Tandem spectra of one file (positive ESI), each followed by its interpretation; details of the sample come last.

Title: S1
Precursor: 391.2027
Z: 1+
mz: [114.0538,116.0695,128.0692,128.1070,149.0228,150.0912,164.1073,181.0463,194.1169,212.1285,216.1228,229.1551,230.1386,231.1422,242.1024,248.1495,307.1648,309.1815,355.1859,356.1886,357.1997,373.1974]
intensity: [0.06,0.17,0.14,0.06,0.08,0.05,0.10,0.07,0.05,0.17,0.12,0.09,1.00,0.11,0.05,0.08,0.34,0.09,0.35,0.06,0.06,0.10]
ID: Likely formula C17H30N2O8 ([M+H]+, ion C17H31N2O8+). Confidence 0.91. Retention time: 1.9 min.
Peak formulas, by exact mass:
- 114.0538 C5H8NO2+
- 116.0695 C5H10NO2+
- 128.0692 C6H10NO2+
- 128.1070 C7H14NO+
- 149.0228 C8H5O3+
- 150.0912 C9H12NO+
- 164.1073 C10H14NO+
- 194.1169 C11H16NO2+ (C6H15NO6 lost)
- 212.1285 C11H18NO3+ (C6H13NO5 lost)
- 216.1228 C10H18NO4+ (C7H13NO4 lost)
- 229.1551 C11H21N2O3+ (C6H10O5 lost)
- 230.1386 C11H20NO4+ (C6H11NO4 lost)
- 242.1024 C11H16NO5+ (C6H15NO3 lost)
- 248.1495 C11H22NO5+ (C6H9NO3 lost)
- 307.1648 C16H23N2O4+ (CH8O4 lost)
- 309.1815 C16H25N2O4+ (CH6O4 lost)
- 355.1859 C17H27N2O6+ (2 H2O lost)
- 373.1974 C17H29N2O7+ (H2O lost)
Possible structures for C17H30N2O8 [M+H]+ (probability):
- 0.17 CC(C)CC(NCC(=O)C(O)C(O)C(O)CO)C(=O)N1CCCC1C(=O)O (in silico)
- 0.03 CCC(C)C(NCC(=O)C(O)C(O)C(O)CO)C(=O)N1CCCC1C(=O)O (in silico)
- 0.80 none of these

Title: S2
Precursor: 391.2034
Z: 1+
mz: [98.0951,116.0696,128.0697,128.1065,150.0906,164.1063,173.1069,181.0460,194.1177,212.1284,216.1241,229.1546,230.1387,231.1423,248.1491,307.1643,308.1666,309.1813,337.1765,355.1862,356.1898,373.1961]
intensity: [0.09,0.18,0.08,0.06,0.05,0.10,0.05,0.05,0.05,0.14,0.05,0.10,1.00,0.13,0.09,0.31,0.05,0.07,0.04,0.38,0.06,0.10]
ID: Likely formula C17H30N2O8 ([M+H]+, ion C17H31N2O8+). Confidence 0.92. Retention time: 1.9 min.
Peak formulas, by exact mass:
- 98.0951 C6H12N+
- 116.0696 C5H10NO2+
- 128.0697 C6H10NO2+
- 128.1065 C7H14NO+
- 150.0906 C9H12NO+
- 164.1063 C10H14NO+
- 173.1069 C11H13N2+
- 181.0460 C4H9N2O6+
- 194.1177 C11H16NO2+ (C6H15NO6 lost)
- 212.1284 C11H18NO3+ (C6H13NO5 lost)
- 216.1241 C10H18NO4+ (C7H13NO4 lost)
- 229.1546 C11H21N2O3+ (C6H10O5 lost)
- 230.1387 C11H20NO4+ (C6H11NO4 lost)
- 248.1491 C11H22NO5+ (C6H9NO3 lost)
- 307.1643 C16H23N2O4+ (CH8O4 lost)
- 309.1813 C16H25N2O4+ (CH6O4 lost)
- 337.1765 C17H25N2O5+ (3 H2O lost)
- 355.1862 C17H27N2O6+ (2 H2O lost)
- 373.1961 C17H29N2O7+ (H2O lost)
Possible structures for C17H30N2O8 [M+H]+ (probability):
- 0.17 CC(C)CC(NCC(=O)C(O)C(O)C(O)CO)C(=O)N1CCCC1C(=O)O (in silico)
- 0.03 CCC(C)C(NCC(=O)C(O)C(O)C(O)CO)C(=O)N1CCCC1C(=O)O (in silico)
- 0.80 none of these

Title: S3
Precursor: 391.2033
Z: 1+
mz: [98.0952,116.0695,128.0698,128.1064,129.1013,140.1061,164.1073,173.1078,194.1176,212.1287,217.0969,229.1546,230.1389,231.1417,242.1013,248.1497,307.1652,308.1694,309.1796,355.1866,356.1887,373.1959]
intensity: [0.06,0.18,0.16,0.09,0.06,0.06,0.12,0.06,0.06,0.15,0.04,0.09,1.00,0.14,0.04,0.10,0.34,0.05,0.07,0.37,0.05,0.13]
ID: Likely formula C17H30N2O8 ([M+H]+, ion C17H31N2O8+). Confidence 0.92. Retention time: 2.0 min.
Peak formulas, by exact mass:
- 98.0952 C6H12N+
- 116.0695 C5H10NO2+
- 128.0698 C6H10NO2+
- 128.1064 C7H14NO+
- 129.1013 C6H13N2O+
- 140.1061 C8H14NO+
- 164.1073 C10H14NO+
- 173.1078 C11H13N2+
- 194.1176 C11H16NO2+ (C6H15NO6 lost)
- 212.1287 C11H18NO3+ (C6H13NO5 lost)
- 229.1546 C11H21N2O3+ (C6H10O5 lost)
- 230.1389 C11H20NO4+ (C6H11NO4 lost)
- 242.1013 C11H16NO5+ (C6H15NO3 lost)
- 248.1497 C11H22NO5+ (C6H9NO3 lost)
- 307.1652 C16H23N2O4+ (CH8O4 lost)
- 309.1796 C16H25N2O4+ (CH6O4 lost)
- 355.1866 C17H27N2O6+ (2 H2O lost)
- 373.1959 C17H29N2O7+ (H2O lost)
Possible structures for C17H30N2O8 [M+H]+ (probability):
- 0.17 CC(C)CC(NCC(=O)C(O)C(O)C(O)CO)C(=O)N1CCCC1C(=O)O (in silico)
- 0.03 CCC(C)C(NCC(=O)C(O)C(O)C(O)CO)C(=O)N1CCCC1C(=O)O (in silico)
- 0.80 none of these

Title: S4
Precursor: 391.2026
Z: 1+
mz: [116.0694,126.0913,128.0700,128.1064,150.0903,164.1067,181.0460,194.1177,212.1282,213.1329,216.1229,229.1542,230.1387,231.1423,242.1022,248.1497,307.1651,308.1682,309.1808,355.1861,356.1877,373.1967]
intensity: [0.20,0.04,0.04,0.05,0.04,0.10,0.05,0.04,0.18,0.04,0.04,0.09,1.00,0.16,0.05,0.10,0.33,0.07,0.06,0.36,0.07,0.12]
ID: Likely formula C17H30N2O8 ([M+H]+, ion C17H31N2O8+). Confidence 0.93. Retention time: 2.1 min.
Peak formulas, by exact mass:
- 116.0694 C5H10NO2+
- 128.0700 C6H10NO2+
- 128.1064 C7H14NO+
- 164.1067 C10H14NO+
- 181.0460 C4H9N2O6+
- 194.1177 C11H16NO2+ (C6H15NO6 lost)
- 212.1282 C11H18NO3+ (C6H13NO5 lost)
- 229.1542 C11H21N2O3+ (C6H10O5 lost)
- 230.1387 C11H20NO4+ (C6H11NO4 lost)
- 242.1022 C11H16NO5+ (C6H15NO3 lost)
- 248.1497 C11H22NO5+ (C6H9NO3 lost)
- 307.1651 C16H23N2O4+ (CH8O4 lost)
- 309.1808 C16H25N2O4+ (CH6O4 lost)
- 355.1861 C17H27N2O6+ (2 H2O lost)
- 373.1967 C17H29N2O7+ (H2O lost)
Possible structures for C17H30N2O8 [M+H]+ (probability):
- 0.17 CC(C)CC(NCC(=O)C(O)C(O)C(O)CO)C(=O)N1CCCC1C(=O)O (in silico)
- 0.03 CCC(C)C(NCC(=O)C(O)C(O)C(O)CO)C(=O)N1CCCC1C(=O)O (in silico)
- 0.80 none of these

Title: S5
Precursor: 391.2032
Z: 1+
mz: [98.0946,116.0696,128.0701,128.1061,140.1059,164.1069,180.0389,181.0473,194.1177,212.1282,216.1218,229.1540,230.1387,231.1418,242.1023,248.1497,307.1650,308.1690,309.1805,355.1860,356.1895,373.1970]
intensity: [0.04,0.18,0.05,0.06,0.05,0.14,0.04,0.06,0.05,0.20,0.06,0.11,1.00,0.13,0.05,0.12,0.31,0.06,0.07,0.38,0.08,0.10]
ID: Likely formula C17H30N2O8 ([M+H]+, ion C17H31N2O8+). Confidence 0.93. Retention time: 2.1 min.
Peak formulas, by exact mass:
- 98.0946 C6H12N+
- 116.0696 C5H10NO2+
- 128.0701 C6H10NO2+
- 128.1061 C7H14NO+
- 140.1059 C8H14NO+
- 164.1069 C10H14NO+
- 181.0473 C9H9O4+
- 194.1177 C11H16NO2+ (C6H15NO6 lost)
- 212.1282 C11H18NO3+ (C6H13NO5 lost)
- 216.1218 C10H18NO4+ (C7H13NO4 lost)
- 229.1540 C11H21N2O3+ (C6H10O5 lost)
- 230.1387 C11H20NO4+ (C6H11NO4 lost)
- 242.1023 C11H16NO5+ (C6H15NO3 lost)
- 248.1497 C11H22NO5+ (C6H9NO3 lost)
- 307.1650 C16H23N2O4+ (CH8O4 lost)
- 309.1805 C16H25N2O4+ (CH6O4 lost)
- 355.1860 C17H27N2O6+ (2 H2O lost)
- 373.1970 C17H29N2O7+ (H2O lost)
Possible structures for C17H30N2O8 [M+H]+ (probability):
- 0.17 CC(C)CC(NCC(=O)C(O)C(O)C(O)CO)C(=O)N1CCCC1C(=O)O (in silico)
- 0.03 CCC(C)C(NCC(=O)C(O)C(O)C(O)CO)C(=O)N1CCCC1C(=O)O (in silico)
- 0.80 none of these

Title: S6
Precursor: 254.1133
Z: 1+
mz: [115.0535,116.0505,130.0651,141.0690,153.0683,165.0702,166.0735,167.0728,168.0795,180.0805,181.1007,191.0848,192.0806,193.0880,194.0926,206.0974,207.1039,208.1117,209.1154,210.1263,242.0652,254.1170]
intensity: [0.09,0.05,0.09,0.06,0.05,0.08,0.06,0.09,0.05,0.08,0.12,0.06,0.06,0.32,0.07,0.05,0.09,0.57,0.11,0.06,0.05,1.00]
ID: Likely formula C16H15NO2 ([M+H]+, ion C16H16NO2+). Confidence 0.95. Retention time: 2.9 min.
Peak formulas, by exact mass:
- 115.0535 C9H7+ (C7H9NO2 lost)
- 116.0505 C8H6N+ (C8H10O2 lost)
- 130.0651 C9H8N+ (C7H8O2 lost)
- 141.0690 C11H9+ (C5H7NO2 lost)
- 153.0683 C12H9+ (C4H7NO2 lost)
- 165.0702 C13H9+ (C3H7NO2 lost)
- 168.0795 C12H10N+ (C4H6O2 lost)
- 180.0805 C13H10N+ (C3H6O2 lost)
- 181.1007 C14H13+ (C2H3NO2 lost)
- 191.0848 C15H11+ (CH5NO2 lost)
- 192.0806 C14H10N+ (C2H6O2 lost)
- 206.0974 C15H12N+ (CH4O2 lost)
- 208.1117 C15H14N+ (CH2O2 lost)
- 210.1263 C15H16N+ (CO2 lost)
- 254.1170 C16H16NO2+ precursor

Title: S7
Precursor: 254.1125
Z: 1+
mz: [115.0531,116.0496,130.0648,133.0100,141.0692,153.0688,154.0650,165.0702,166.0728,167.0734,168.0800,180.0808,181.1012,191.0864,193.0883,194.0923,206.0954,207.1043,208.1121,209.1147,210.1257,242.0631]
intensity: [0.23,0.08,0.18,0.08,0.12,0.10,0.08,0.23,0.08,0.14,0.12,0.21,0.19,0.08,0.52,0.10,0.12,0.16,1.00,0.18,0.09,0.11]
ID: Likely formula C16H15NO2 ([M+H]+, ion C16H16NO2+). Confidence 0.95. Retention time: 3.0 min.
Peak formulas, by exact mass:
- 115.0531 C9H7+ (C7H9NO2 lost)
- 116.0496 C8H6N+ (C8H10O2 lost)
- 130.0648 C9H8N+ (C7H8O2 lost)
- 141.0692 C11H9+ (C5H7NO2 lost)
- 153.0688 C12H9+ (C4H7NO2 lost)
- 154.0650 C11H8N+ (C5H8O2 lost)
- 165.0702 C13H9+ (C3H7NO2 lost)
- 168.0800 C12H10N+ (C4H6O2 lost)
- 180.0808 C13H10N+ (C3H6O2 lost)
- 181.1012 C14H13+ (C2H3NO2 lost)
- 191.0864 C15H11+ (CH5NO2 lost)
- 206.0954 C15H12N+ (CH4O2 lost)
- 208.1121 C15H14N+ (CH2O2 lost)
- 210.1257 C15H16N+ (CO2 lost)

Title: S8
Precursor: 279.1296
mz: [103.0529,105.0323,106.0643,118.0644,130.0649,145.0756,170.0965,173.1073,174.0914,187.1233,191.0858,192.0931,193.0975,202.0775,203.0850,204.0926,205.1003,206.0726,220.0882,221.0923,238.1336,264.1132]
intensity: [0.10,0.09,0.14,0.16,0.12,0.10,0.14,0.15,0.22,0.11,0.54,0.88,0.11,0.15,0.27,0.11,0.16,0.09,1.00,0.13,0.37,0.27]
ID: Unassigned. Retention time: 3.9 min.

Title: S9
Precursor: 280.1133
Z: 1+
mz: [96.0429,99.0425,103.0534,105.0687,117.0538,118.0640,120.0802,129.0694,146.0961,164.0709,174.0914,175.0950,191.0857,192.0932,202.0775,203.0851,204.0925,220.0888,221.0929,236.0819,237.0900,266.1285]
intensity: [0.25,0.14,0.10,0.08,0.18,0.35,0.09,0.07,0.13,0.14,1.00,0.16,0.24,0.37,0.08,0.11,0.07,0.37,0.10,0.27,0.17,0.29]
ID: Ion formula C12H19NNaO5+; adduct and structure open. Another ion of the same compound would help confirm this. Confidence 0.97. Retention time: 4.8 min.
Peak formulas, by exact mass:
- 103.0534 C8H7+ (C4H12NNaO5 lost)
- 117.0538 C5H9O3+ (C7H10NNaO2 lost)
- 118.0640 C8H8N+ (C4H11NaO5 lost)
- 120.0802 C8H10N+ (C4H9NaO5 lost)
- 129.0694 C10H9+ (C2H10NNaO5 lost)
- 146.0961 C10H12N+ (C2H7NaO5 lost)
- 164.0709 C9H10NO2+ (C3H9NaO3 lost)
- 174.0914 C11H12NO+ (CH7NaO4 lost)

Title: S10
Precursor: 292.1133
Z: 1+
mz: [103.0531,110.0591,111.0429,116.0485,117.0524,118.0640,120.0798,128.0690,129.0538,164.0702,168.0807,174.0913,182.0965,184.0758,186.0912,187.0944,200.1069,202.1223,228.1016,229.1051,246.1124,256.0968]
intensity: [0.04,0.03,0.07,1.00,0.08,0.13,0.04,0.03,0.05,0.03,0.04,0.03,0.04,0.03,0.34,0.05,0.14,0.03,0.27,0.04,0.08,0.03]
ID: Likely formula C15H17NO5 ([M+H]+, ion C15H18NO5+). Confidence 0.92. Retention time: 5.5 min.
Peak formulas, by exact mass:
- 111.0429 C6H7O2+ (C9H11NO3 lost)
- 116.0485 C8H6N+ (C7H12O5 lost)
- 118.0640 C8H8N+ (C7H10O5 lost)
- 120.0798 C8H10N+ (C7H8O5 lost)
- 129.0538 C6H9O3+ (C9H9NO2 lost)
- 168.0807 C12H10N+ (C3H8O5 lost)
- 186.0912 C12H12NO+ (C3H6O4 lost)
- 200.1069 C13H14NO+ (C2H4O4 lost)
- 228.1016 C14H14NO2+ (CH2O2 + H2O lost)
- 246.1124 C14H16NO3+ (CH2O2 lost)

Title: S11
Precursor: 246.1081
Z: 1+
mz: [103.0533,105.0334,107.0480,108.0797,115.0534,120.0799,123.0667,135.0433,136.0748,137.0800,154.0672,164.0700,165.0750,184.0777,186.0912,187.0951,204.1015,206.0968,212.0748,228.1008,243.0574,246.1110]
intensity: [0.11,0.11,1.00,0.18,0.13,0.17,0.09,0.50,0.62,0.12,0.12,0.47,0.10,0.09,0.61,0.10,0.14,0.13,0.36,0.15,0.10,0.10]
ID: Ion formula C12H17NNaO3+; adduct and structure open. Confidence 0.94. Retention time: 5.5 min.
Peak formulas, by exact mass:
- 103.0533 C8H7+ (C4H10NNaO3 lost)
- 105.0334 C7H5O+ (C5H12NNaO2 lost)
- 107.0480 C7H7O+ (C5H10NNaO2 lost)
- 108.0797 C7H10N+ (C5H7NaO3 lost)
- 115.0534 C9H7+ (C3H10NNaO3 lost)
- 120.0799 C8H10N+ (C4H7NaO3 lost)
- 135.0433 C8H7O2+ (C4H10NNaO lost)
- 136.0748 C8H10NO+ (C4H7NaO2 lost)
- 164.0700 C9H10NO2+ (C3H7NaO lost)
- 186.0912 C12H12NO+ (H5NaO2 lost)
- 204.1015 C12H14NO2+ (H3NaO lost)
- 228.1008 C12H15NNaO2+ (H2O lost)
- 246.1110 C12H17NNaO3+ precursor

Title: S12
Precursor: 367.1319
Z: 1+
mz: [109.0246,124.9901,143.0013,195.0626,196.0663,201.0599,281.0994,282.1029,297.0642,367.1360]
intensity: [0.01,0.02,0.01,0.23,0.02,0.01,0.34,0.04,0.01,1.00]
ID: Ion formula C16H24NaO8+; adduct and structure open. Confidence 0.97. Retention time: 7.5 min.

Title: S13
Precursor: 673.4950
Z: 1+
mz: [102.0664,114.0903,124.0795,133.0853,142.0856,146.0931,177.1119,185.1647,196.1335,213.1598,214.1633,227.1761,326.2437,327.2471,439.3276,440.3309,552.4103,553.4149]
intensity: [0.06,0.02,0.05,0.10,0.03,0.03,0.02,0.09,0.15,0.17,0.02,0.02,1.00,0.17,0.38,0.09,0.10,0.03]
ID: Likely formula C37H64N6O5 ([M+H]+, ion C37H65N6O5+). Confidence 0.98. Retention time: 8.0 min.
Peak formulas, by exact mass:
- 102.0664 C3H8N3O+
- 185.1647 C10H21N2O+
- 196.1335 C11H18NO2+
- 213.1598 C11H21N2O2+
Possible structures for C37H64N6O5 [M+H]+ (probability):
- 0.50 CNC(C(=O)NC(C(=O)N(C)C(C(=O)N(C)C(C(=O)N(C)C(C(=O)NCCc1ccccc1)C(C)C)C(C)C)C(C)C)C(C)C)C(C)C
- 0.50 none of these

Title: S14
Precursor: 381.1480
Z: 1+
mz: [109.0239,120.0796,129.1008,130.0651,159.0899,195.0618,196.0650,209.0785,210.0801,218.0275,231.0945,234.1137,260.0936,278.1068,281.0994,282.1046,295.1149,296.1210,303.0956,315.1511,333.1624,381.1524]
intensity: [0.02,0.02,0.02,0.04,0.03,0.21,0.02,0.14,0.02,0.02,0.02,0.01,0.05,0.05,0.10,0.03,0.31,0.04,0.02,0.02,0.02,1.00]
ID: Likely formula C17H26O8 ([M+Na]+, ion C17H26NaO8+). Confidence 0.93. Retention time: 8.2 min.
Peak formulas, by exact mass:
- 109.0239 C4H6NaO2+
- 381.1524 C17H26NaO8+ precursor
Possible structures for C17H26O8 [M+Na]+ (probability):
- 0.15 CC1CCC(=O)OC(C)CC(=O)OC(C)CC(=O)OC(C)CC(=O)O1 (in silico)
- 0.05 CCC1CC(=O)OC(C)CC(=O)OC(C)CC(=O)OC(C)CC(=O)O1 (in silico)
- 0.80 none of these

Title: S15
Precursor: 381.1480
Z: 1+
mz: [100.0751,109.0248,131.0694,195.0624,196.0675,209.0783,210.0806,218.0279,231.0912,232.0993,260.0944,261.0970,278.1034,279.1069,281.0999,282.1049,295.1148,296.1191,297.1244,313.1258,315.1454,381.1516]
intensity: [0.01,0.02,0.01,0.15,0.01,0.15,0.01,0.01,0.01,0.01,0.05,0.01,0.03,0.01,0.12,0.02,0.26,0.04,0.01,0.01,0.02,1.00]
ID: Likely formula C17H26O8 ([M+Na]+, ion C17H26NaO8+). Confidence 0.97. Retention time: 8.2 min.
Peak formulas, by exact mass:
- 109.0248 C4H6NaO2+
- 315.1454 C15H23O7+ (C2H3NaO lost)
- 381.1516 C17H26NaO8+ precursor
Possible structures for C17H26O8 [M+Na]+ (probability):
- 0.15 CC1CCC(=O)OC(C)CC(=O)OC(C)CC(=O)OC(C)CC(=O)O1 (in silico)
- 0.05 CCC1CC(=O)OC(C)CC(=O)OC(C)CC(=O)OC(C)CC(=O)O1 (in silico)
- 0.80 none of these

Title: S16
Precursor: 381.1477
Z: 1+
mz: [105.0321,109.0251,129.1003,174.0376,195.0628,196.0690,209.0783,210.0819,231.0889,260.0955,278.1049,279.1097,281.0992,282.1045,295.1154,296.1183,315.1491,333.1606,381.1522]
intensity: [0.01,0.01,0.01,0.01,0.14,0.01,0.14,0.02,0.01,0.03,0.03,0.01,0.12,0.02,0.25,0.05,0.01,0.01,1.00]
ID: Likely formula C17H26O8 ([M+Na]+, ion C17H26NaO8+). Confidence 0.98. Retention time: 8.2 min.
Peak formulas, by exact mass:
- 109.0251 C4H6NaO2+
- 381.1522 C17H26NaO8+ precursor
Possible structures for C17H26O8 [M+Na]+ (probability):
- 0.15 CC1CCC(=O)OC(C)CC(=O)OC(C)CC(=O)OC(C)CC(=O)O1 (in silico)
- 0.05 CCC1CC(=O)OC(C)CC(=O)OC(C)CC(=O)OC(C)CC(=O)O1 (in silico)
- 0.80 none of these

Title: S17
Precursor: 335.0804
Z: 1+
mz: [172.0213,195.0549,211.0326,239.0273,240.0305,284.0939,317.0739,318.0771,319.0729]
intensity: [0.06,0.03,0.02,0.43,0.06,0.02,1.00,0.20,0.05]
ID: Likely formula C19H14N2O2S ([M+H]+, ion C19H15N2O2S+). Confidence 0.95. Retention time: 8.5 min.
Peak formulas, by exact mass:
- 172.0213 C10H6NS+ (C9H9NO2 lost)
- 239.0273 C13H7N2OS+ (C6H8O lost)
- 317.0739 C19H13N2OS+ (H2O lost)

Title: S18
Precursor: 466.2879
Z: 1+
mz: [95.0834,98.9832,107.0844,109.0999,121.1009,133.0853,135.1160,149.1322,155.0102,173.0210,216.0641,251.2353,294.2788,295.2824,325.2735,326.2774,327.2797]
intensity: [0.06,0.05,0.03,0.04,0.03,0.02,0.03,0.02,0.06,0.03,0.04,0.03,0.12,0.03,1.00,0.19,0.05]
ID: Level 3: LPE 17:1 | C22H44NO7P | [M+H]+. Retention time: 10.4 min.
Peak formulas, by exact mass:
- 95.0834 C7H11+
- 98.9832 H4O4P+
- 294.2788 C19H36NO+ (C3H9O6P lost)
- 325.2735 C20H37O3+ (C2H8NO4P lost)

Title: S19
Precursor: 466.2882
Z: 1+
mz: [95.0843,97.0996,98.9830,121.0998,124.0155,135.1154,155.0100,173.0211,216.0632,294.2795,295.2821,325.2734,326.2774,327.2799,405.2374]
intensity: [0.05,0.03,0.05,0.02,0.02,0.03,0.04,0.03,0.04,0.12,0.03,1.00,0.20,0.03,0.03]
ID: Fragments are those of a lysophosphatidylethanolamine. Mass fits LPE 17:1, C22H44NO7P, as [M+H]+. Retention time: 10.4 min.
Peak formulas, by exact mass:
- 95.0843 C7H11+
- 98.9830 H4O4P+
- 294.2795 C19H36NO+ (C3H9O6P lost)
- 325.2734 C20H37O3+ (C2H8NO4P lost)

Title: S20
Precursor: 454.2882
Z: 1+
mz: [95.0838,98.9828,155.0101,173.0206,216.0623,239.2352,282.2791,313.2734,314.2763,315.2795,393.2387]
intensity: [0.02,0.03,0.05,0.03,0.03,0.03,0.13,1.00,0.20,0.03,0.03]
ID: Level 3: LPE 16:0 | C21H44NO7P | [M+H]+. The spectrum gives chain length, not branching or attachment site. Retention time: 10.6 min.
Peak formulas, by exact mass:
- 282.2791 C18H36NO+ (C3H9O6P lost)
- 313.2734 C19H37O3+ (C2H8NO4P lost)

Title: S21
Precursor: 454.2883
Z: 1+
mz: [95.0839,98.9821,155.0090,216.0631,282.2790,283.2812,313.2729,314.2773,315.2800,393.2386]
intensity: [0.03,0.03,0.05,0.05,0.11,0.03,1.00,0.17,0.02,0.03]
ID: [M+H]+ of LPE 16:0, C21H44NO7P (rule-based lipid annotation). The spectrum gives chain length, not branching or attachment site. Retention time: 10.6 min.
Peak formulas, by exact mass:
- 155.0090 C3H8O5P+
- 282.2790 C18H36NO+ (C3H9O6P lost)
- 313.2729 C19H37O3+ (C2H8NO4P lost)

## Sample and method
Sample origin: Photorhabdus or Xenorhabdus
Mass spectrometer: impact
Preparation in this study: Bacterial cultures grown in two media, extracted with methanol, analysed by LC-MS/MS on a Bruker impact qTOF.
Material: bacterial culture extract
Method: Bruker impact qTOF LC-MS/MS
Extract: methanol
Title: PhotoXeno Thai screen
